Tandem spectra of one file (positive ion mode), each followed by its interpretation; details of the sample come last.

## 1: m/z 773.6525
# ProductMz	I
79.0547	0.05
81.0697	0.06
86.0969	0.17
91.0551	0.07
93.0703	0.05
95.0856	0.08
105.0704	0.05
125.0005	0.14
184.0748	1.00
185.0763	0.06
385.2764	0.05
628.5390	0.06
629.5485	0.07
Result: SM 39:1;O2, C44H89N2O6P, [M+H]+; sphingomyelin by its class-specific fragments. Only the total of carbons and double bonds is known. It comes off at 5.9 min.
Peak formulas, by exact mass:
- 105.0704 C8H9+
- 95.0856 C7H11+
- 93.0703 C7H9+
- 91.0551 C7H7+
- 86.0969 C5H12N+
- 81.0697 C6H9+
- 79.0547 C6H7+

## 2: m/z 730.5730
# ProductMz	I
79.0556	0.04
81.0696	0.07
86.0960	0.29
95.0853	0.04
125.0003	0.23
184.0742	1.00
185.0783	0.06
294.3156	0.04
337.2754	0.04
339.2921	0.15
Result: Ion formula C41H81NO7P+; adduct and structure open. It comes off at 6.0 min.
Peak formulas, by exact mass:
- 339.2921 C21H39O3+
- 337.2754 C21H37O3+
- 294.3156 C20H40N+
- 95.0853 C7H11+
- 86.0960 C5H12N+
- 81.0696 C6H9+
- 79.0556 C6H7+

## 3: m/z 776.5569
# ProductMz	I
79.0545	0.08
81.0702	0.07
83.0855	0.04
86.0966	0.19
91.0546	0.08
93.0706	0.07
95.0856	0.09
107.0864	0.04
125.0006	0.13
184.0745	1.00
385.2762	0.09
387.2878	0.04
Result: Ion formula C45H79NO7P+; adduct and structure open. It comes off at 6.0 min.
Peak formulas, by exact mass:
- 387.2878 C25H39O3+
- 385.2762 C25H37O3+
- 107.0864 C8H11+
- 95.0856 C7H11+
- 93.0706 C7H9+
- 91.0546 C7H7+
- 86.0966 C5H12N+
- 83.0855 C6H11+
- 81.0702 C6H9+
- 79.0545 C6H7+

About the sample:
MS platform: maXis
Run type: blank
Title: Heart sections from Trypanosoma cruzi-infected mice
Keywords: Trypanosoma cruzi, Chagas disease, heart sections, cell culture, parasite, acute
